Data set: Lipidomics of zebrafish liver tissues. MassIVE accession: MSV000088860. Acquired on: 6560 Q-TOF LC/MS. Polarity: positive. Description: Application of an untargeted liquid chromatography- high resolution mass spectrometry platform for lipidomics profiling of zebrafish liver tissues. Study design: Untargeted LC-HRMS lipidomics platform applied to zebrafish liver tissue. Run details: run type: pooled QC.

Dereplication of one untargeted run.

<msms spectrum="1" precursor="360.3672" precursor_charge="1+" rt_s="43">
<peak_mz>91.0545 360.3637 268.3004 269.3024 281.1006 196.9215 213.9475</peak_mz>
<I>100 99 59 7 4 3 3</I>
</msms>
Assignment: Cetalkonium, CCCCCCCCCCCCCCCC[N+](C)(C)Cc1ccccc1 or a close isomer (C25H46N, [M]+). Class: Benzene and substituted derivatives. Estimated probability 0.96.
Fragment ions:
m/z 91.0545 C7H7+
m/z 268.3004 C18H38N+
m/z 360.3637 C25H46N+ precursor
Candidates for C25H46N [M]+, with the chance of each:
Cetalkonium, CCCCCCCCCCCCCCCC[N+](C)(C)Cc1ccccc1 96%
something else 4%

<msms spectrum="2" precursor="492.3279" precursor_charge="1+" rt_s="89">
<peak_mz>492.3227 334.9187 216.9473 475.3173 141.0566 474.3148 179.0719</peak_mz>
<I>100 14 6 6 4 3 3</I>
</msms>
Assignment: Not annotated.

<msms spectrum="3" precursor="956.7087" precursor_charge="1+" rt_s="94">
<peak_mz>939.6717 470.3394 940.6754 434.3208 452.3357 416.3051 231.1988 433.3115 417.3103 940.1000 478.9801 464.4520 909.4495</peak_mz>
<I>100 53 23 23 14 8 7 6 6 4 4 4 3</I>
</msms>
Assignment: No annotation.

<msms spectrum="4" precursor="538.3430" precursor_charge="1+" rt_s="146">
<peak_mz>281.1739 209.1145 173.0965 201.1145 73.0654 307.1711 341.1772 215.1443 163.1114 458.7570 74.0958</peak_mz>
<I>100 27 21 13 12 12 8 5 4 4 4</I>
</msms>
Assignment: Likely formula C29H44O8 ([M+NH4]+, ion C29H48NO8+). Class: Benzene and substituted derivatives. Estimated probability 0.93.
Fragment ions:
m/z 73.0654 C4H9O+
m/z 163.1114 C11H15O+
m/z 173.0965 C12H13O+
m/z 201.1145 C13H15NO+•
m/z 281.1739 C16H25O4+
Candidates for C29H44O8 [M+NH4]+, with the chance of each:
COCC(C)OCC(O)COc1ccc(C(C)(C)c2ccc(OCC(O)COC(C)COC)cc2)cc1 (in silico) 20%
something else 80%

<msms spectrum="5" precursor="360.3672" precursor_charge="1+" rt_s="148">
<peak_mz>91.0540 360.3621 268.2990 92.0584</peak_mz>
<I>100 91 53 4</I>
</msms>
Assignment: Cetalkonium, CCCCCCCCCCCCCCCC[N+](C)(C)Cc1ccccc1 or a close isomer (C25H46N, [M]+). Class: Benzene and substituted derivatives. Estimated probability 0.94.
Fragment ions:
m/z 91.0540 C7H7+
m/z 268.2990 C18H38N+
m/z 360.3621 C25H46N+ precursor
Candidates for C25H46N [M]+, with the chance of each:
Cetalkonium, CCCCCCCCCCCCCCCC[N+](C)(C)Cc1ccccc1 94%
something else 6%

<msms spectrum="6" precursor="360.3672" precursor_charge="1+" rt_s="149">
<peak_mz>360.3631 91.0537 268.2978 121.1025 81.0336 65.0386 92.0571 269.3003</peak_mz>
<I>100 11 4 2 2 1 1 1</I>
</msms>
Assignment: Cetalkonium, CCCCCCCCCCCCCCCC[N+](C)(C)Cc1ccccc1 or a close isomer (C25H46N, [M]+). Class: Benzene and substituted derivatives. Estimated probability 0.92.
Fragment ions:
m/z 65.0386 C5H5+
m/z 91.0537 C7H7+
m/z 268.2978 C18H38N+
m/z 360.3631 C25H46N+ precursor
Candidates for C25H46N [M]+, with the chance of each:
Cetalkonium, CCCCCCCCCCCCCCCC[N+](C)(C)Cc1ccccc1 92%
something else 8%

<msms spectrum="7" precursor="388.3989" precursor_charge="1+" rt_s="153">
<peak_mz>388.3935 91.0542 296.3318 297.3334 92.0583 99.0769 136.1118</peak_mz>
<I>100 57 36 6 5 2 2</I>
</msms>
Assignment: N-Benzyldimethylstearyl ammonium, CCCCCCCCCCCCCCCCCC[N+](C)(C)Cc1ccccc1 or a close isomer (C27H50N, [M]+). Class: Benzene and substituted derivatives. Estimated probability 0.96.
Fragment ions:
m/z 91.0542 C7H7+
m/z 296.3318 C20H42N+
m/z 388.3935 C27H50N+ precursor
Candidates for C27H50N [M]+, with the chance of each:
N-Benzyldimethylstearyl ammonium, CCCCCCCCCCCCCCCCCC[N+](C)(C)Cc1ccccc1 96%
something else 4%

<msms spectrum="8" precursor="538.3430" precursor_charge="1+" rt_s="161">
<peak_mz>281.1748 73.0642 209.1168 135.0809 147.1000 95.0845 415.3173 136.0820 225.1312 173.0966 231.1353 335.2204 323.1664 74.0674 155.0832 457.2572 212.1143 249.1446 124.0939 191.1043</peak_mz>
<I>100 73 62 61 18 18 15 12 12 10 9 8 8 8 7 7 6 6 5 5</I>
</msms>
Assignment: Likely formula C29H44O8 ([M+NH4]+, ion C29H48NO8+). Class: Benzene and substituted derivatives. Estimated probability 0.92.
Fragment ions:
m/z 73.0642 C4H9O+
m/z 95.0845 C7H11+
m/z 135.0809 C9H11O+
m/z 173.0966 C12H13O+
m/z 209.1168 C12H17O3+
m/z 281.1748 C16H25O4+
m/z 335.2204 C20H31O4+
m/z 457.2572 C27H37O6+
Candidates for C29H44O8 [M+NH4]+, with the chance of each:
COCC(C)OCC(O)COc1ccc(C(C)(C)c2ccc(OCC(O)COC(C)COC)cc2)cc1 (in silico) 19%
something else 81%

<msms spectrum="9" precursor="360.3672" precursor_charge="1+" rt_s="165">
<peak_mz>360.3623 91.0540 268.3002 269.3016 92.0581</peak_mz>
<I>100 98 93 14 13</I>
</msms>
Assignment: Cetalkonium, CCCCCCCCCCCCCCCC[N+](C)(C)Cc1ccccc1 or a close isomer (C25H46N, [M]+). Class: Benzene and substituted derivatives. Estimated probability 0.97.
Fragment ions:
m/z 91.0540 C7H7+
m/z 268.3002 C18H38N+
m/z 360.3623 C25H46N+ precursor
Candidates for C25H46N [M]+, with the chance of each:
Cetalkonium, CCCCCCCCCCCCCCCC[N+](C)(C)Cc1ccccc1 97%
something else 3%

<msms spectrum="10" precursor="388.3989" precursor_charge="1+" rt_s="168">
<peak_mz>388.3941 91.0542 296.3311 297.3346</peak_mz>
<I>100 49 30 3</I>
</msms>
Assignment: N-Benzyldimethylstearyl ammonium, CCCCCCCCCCCCCCCCCC[N+](C)(C)Cc1ccccc1 or a close isomer (C27H50N, [M]+). Class: Benzene and substituted derivatives. Estimated probability 0.96.
Fragment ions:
m/z 91.0542 C7H7+
m/z 296.3311 C20H42N+
m/z 388.3941 C27H50N+ precursor
Candidates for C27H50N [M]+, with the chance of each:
N-Benzyldimethylstearyl ammonium, CCCCCCCCCCCCCCCCCC[N+](C)(C)Cc1ccccc1 96%
something else 4%

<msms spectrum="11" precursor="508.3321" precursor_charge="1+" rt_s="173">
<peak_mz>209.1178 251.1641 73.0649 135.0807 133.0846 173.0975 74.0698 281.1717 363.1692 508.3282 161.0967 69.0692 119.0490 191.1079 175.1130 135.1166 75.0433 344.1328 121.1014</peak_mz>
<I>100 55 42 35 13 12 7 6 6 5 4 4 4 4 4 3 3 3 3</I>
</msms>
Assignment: Likely formula C28H42O7 ([M+NH4]+, ion C28H46NO7+). Class: Benzene and substituted derivatives. Estimated probability 0.96.
Fragment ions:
m/z 69.0692 C5H9+
m/z 73.0649 C4H9O+
m/z 119.0490 C8H7O+
m/z 135.0807 C9H11O+
m/z 161.0967 C11H13O+
m/z 209.1178 C12H17O3+
m/z 251.1641 C15H23O3+
m/z 508.3282 C28H46NO7+ precursor
Candidates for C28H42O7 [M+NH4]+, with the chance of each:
COCC(C)OCC(O)COc1ccc(C(C)(C)c2ccc(OCC(O)COC(C)C)cc2)cc1 (in silico) 16%
something else 84%

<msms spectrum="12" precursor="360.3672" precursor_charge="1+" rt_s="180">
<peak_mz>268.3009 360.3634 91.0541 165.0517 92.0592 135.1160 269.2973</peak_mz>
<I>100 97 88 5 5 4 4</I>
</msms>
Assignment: Cetalkonium, CCCCCCCCCCCCCCCC[N+](C)(C)Cc1ccccc1 or a close isomer (C25H46N, [M]+). Class: Benzene and substituted derivatives. Estimated probability 0.97.
Fragment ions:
m/z 91.0541 C7H7+
m/z 135.1160 C10H15+
m/z 268.3009 C18H38N+
m/z 360.3634 C25H46N+ precursor
Candidates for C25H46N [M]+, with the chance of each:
Cetalkonium, CCCCCCCCCCCCCCCC[N+](C)(C)Cc1ccccc1 97%
something else 3%

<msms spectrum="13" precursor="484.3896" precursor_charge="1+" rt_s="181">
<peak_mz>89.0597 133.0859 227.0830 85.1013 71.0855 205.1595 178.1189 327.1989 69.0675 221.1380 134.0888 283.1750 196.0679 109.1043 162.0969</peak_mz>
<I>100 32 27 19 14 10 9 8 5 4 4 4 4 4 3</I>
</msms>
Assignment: Likely formula C24H50O8 ([M+NH4]+, ion C24H54NO8+). Class: Organooxygen compounds. Estimated probability 0.91.
Fragment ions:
m/z 71.0855 C5H11+
m/z 85.1013 C6H13+
m/z 89.0597 C4H9O2+
m/z 133.0859 C6H13O3+
m/z 205.1595 C14H21O+
m/z 221.1380 C10H21O5+
m/z 327.1989 C14H31O8+
Candidates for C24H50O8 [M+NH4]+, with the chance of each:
CCCCCCCCCCOCCOCCOCCOCCOCCOCCOCCO 30%
CCCCCC(CCC)COCCOCCOCCOCCOCCOCCOCCO 5%
CCCCCCCCC(C)OCCOCCOCCOCCOCCOCCOCCO (in silico) 4%
something else 61%

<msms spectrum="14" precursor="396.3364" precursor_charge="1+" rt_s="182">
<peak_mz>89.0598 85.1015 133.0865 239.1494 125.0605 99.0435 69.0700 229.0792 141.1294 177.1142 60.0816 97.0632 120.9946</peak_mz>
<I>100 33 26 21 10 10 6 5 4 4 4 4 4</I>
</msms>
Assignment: Likely formula C20H42O6 ([M+NH4]+, ion C20H46NO6+). Class: Organooxygen compounds. Estimated probability 0.91.
Fragment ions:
m/z 69.0700 C5H9+
m/z 85.1015 C6H13+
m/z 89.0598 C4H9O2+
m/z 99.0435 C5H7O2+
m/z 125.0605 C7H9O2+
m/z 133.0865 C6H13O3+
m/z 239.1494 C10H23O6+
Candidates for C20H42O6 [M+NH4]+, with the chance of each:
2-[2-[2-[2-(2-decoxyethoxy)ethoxy]ethoxy]ethoxy]ethanol, CCCCCCCCCCOCCOCCOCCOCCOCCO 52%
CCCCC(C)CCCCOCCOCCOCCOCCOCCO 6%
CCCCCCC(C)CCOCCOCCOCCOCCOCCO 5%
CC(C)CCCCCCCOCCOCCOCCOCCOCCO 4%
CCCCCC(C)CCCOCCOCCOCCOCCOCCO 4%
something else 29%

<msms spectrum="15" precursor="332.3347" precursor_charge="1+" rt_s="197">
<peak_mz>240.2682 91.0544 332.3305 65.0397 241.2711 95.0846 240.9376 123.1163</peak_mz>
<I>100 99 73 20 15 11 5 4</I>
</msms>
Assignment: Benzyl-dimethyl-tetradecylammonium, CCCCCCCCCCCCCC[N+](C)(C)Cc1ccccc1 or a close isomer (C23H42N, [M]+). Class: Benzene and substituted derivatives. Estimated probability 0.95.
Fragment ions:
m/z 91.0544 C7H7+
m/z 95.0846 C7H11+
m/z 123.1163 C9H15+
m/z 240.2682 C16H34N+
m/z 332.3305 C23H42N+ precursor
Candidates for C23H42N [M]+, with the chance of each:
Benzyl-dimethyl-tetradecylammonium, CCCCCCCCCCCCCC[N+](C)(C)Cc1ccccc1 95%
something else 5%

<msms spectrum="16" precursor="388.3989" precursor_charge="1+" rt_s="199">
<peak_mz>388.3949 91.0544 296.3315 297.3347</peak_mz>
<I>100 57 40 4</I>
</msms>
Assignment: N-Benzyldimethylstearyl ammonium, CCCCCCCCCCCCCCCCCC[N+](C)(C)Cc1ccccc1 or a close isomer (C27H50N, [M]+). Class: Benzene and substituted derivatives. Estimated probability 0.96.
Fragment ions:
m/z 91.0544 C7H7+
m/z 296.3315 C20H42N+
m/z 388.3949 C27H50N+ precursor
Candidates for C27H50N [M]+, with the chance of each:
N-Benzyldimethylstearyl ammonium, CCCCCCCCCCCCCCCCCC[N+](C)(C)Cc1ccccc1 96%
something else 4%

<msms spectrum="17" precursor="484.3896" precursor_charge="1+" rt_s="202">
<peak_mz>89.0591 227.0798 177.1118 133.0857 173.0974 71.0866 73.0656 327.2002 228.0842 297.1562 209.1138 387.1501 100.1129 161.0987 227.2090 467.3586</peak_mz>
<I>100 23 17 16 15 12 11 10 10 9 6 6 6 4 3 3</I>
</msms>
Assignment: Likely formula C24H50O8 ([M+NH4]+, ion C24H54NO8+). Class: Organooxygen compounds. Estimated probability 0.91.
Fragment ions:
m/z 73.0656 C4H9O+
m/z 89.0591 C4H9O2+
m/z 133.0857 C6H13O3+
m/z 177.1118 C8H17O4+
m/z 327.2002 C14H31O8+
Candidates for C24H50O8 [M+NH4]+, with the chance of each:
CCCCCCCCCCOCCOCCOCCOCCOCCOCCOCCO 30%
CCCCCC(CCC)COCCOCCOCCOCCOCCOCCOCCO 5%
CCCCCCCCC(C)OCCOCCOCCOCCOCCOCCOCCO (in silico) 4%
something else 61%

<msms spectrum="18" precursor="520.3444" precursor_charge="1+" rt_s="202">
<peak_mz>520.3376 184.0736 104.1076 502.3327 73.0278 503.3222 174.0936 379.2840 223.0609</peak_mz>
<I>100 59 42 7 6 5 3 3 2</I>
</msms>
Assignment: Lipid: LPC 18:2 (C26H50NO7P, [M+H]+).
Fragment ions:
m/z 73.0278 C3H5O2+
m/z 104.1076 C5H14NO+
m/z 184.0736 C5H15NO4P+
m/z 379.2840 C23H39O4+
m/z 520.3376 C26H51NO7P+ precursor
